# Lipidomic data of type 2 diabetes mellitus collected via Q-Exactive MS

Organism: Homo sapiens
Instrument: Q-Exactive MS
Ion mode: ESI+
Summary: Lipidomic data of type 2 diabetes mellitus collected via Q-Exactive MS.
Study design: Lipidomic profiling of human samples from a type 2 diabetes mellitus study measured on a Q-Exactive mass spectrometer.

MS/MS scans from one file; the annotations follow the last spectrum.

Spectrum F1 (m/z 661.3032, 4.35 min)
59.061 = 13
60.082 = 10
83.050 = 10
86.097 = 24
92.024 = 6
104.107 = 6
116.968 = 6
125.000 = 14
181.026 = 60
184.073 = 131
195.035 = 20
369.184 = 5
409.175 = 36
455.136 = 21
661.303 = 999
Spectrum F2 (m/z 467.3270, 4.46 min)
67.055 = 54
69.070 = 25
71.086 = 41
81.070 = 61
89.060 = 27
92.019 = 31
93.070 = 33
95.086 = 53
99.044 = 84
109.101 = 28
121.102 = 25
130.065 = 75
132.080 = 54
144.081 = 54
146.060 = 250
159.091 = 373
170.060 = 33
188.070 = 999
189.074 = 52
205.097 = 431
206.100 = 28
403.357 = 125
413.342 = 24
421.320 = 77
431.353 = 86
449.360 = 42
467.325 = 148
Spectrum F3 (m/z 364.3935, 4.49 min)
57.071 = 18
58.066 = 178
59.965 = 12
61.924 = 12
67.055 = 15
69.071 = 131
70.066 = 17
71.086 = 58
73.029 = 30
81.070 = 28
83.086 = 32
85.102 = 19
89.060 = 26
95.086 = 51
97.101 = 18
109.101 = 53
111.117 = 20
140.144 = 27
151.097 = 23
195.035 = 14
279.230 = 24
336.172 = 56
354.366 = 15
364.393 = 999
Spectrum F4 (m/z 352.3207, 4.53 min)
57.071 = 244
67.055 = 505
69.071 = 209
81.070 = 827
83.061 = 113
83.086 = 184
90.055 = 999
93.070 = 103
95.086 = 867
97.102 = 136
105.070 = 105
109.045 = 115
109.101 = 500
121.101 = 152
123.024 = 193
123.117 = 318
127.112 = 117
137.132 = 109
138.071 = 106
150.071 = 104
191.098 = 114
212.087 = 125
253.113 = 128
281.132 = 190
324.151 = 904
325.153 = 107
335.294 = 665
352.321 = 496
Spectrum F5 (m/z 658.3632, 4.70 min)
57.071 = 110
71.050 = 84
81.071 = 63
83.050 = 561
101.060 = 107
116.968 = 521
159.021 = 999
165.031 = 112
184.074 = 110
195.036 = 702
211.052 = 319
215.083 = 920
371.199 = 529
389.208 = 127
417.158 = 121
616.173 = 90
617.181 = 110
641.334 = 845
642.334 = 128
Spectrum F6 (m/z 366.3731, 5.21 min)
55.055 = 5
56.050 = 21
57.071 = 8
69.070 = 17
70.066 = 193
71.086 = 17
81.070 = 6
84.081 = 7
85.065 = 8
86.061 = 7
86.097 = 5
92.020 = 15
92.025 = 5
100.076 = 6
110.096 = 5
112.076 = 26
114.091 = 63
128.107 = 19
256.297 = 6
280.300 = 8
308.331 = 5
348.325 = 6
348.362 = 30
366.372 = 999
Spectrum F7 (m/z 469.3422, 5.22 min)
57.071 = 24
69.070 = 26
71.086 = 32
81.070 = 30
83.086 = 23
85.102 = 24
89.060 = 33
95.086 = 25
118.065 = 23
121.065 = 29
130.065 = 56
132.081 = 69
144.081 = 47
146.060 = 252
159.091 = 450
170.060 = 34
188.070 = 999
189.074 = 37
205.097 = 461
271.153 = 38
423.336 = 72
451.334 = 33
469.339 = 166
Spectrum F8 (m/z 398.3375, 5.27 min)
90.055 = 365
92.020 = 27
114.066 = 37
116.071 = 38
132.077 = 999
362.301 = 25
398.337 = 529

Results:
F1 (661.3032): Precursor ion composition C23H49F3N4O12P+; no structure assigned.
Assigned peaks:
- 59.061 = C2H7N2+
- 60.082 = C3H10N+
- 83.050 = C5H7O+
- 86.097 = C5H12N+
- 92.024 = C4H2N3+
- 104.107 = C5H14NO+
- 455.136 = C12H26F2N4O10P+
- 661.303 = C23H49F3N4O12P+ (precursor)
F2 (467.3270): Likely formula C29H42N2O3 ([M+H]+, ion C29H43N2O3+). Likely class: Carboxylic acids and derivatives.
Assigned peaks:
- 67.055 = C5H7+
- 71.086 = C5H11+
- 81.070 = C6H9+
- 95.086 = C7H11+
- 99.044 = C5H7O2+
- 130.065 = C9H8N+
- 132.080 = C9H10N+
- 144.081 = C10H10N+
- 146.060 = C9H8NO+
- 159.091 = C10H11N2+
- 188.070 = C11H10NO2+
- 205.097 = C11H13N2O2+
- 467.325 = C29H43N2O3+ (precursor)
F3 (364.3935): Ion formula C25H50N+; adduct and structure open. This ion alone may not settle the call.
Assigned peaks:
- 57.071 = C4H9+
- 58.066 = C3H8N+
- 67.055 = C5H7+
- 69.071 = C5H9+
- 70.066 = C4H8N+
- 71.086 = C5H11+
- 81.070 = C6H9+
- 83.086 = C6H11+
- 85.102 = C6H13+
- 95.086 = C7H11+
- 97.101 = C7H13+
- 109.101 = C8H13+
- 111.117 = C8H15+
- 140.144 = C9H18N+
- 364.393 = C25H50N+ (precursor)
F4 (352.3207): Ion formula C22H42NO2+; adduct and structure open.
Assigned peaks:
- 57.071 = C4H9+
- 67.055 = C5H7+
- 69.071 = C5H9+
- 81.070 = C6H9+
- 83.086 = C6H11+
- 90.055 = C3H8NO2+
- 93.070 = C7H9+
- 95.086 = C7H11+
- 97.102 = C7H13+
- 105.070 = C8H9+
- 109.101 = C8H13+
- 121.101 = C9H13+
- 123.117 = C9H15+
- 127.112 = C8H15O+
- 137.132 = C10H17+
- 352.321 = C22H42NO2+ (precursor)
F5 (658.3632): Likely formula C33H54O8P2 ([M+NH4]+, ion C33H58NO8P2+). Likely class: Benzene and substituted derivatives.
Assigned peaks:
- 57.071 = C4H9+
- 71.050 = C4H7O+
- 81.071 = C6H9+
- 83.050 = C5H7O+
- 101.060 = C5H9O2+
- 159.021 = C6H8O3P+
- 165.031 = C5H10O4P+
- 184.074 = C5H15NO4P+
- 211.052 = C10H12O3P+
- 215.083 = C10H16O3P+
- 371.199 = C19H32O5P+
- 642.334 = C32H54NO8P2+ loss of CH4
Candidates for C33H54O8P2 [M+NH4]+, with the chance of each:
- 0.48 CC(C)(C)c1ccc(OP(O)OCC(CO)(CO)COP(O)Oc2ccc(C(C)(C)C)cc2C(C)(C)C)c(C(C)(C)C)c1
- 0.52 other
F6 (366.3731): Ion formula C24H48NO+; adduct and structure open.
Assigned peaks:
- 56.050 = C3H6N+
- 57.071 = C4H9+
- 69.070 = C5H9+
- 70.066 = C4H8N+
- 71.086 = C5H11+
- 85.065 = C5H9O+
- 112.076 = C6H10NO+
- 114.091 = C6H12NO+
- 128.107 = C7H14NO+
- 366.372 = C24H48NO+ (precursor)
F7 (469.3422): Likely formula C29H44N2O3 ([M+H]+, ion C29H45N2O3+). Likely class: Carboxylic acids and derivatives.
Assigned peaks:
- 130.065 = C9H8N+
- 132.081 = C9H10N+
- 144.081 = C10H10N+
- 146.060 = C9H8NO+
- 159.091 = C10H11N2+
- 188.070 = C11H10NO2+
- 205.097 = C11H13N2O2+
- 469.339 = C29H45N2O3+ (precursor)
F8 (398.3375): Likely formula C22H43N3O3 ([M+H]+, ion C22H44N3O3+). Likely class: Carboxylic acids and derivatives.
Assigned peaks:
- 90.055 = C3H8NO2+
- 132.077 = C4H10N3O2+
- 398.337 = C22H44N3O3+ (precursor)
Candidates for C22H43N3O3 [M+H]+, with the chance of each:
- 0.10 2-[methyl-(N-octadecanoylcarbamimidoyl)amino]acetic acid, CCCCCCCCCCCCCCCCCC(=O)NC(=N)N(C)CC(=O)O
- 0.90 other
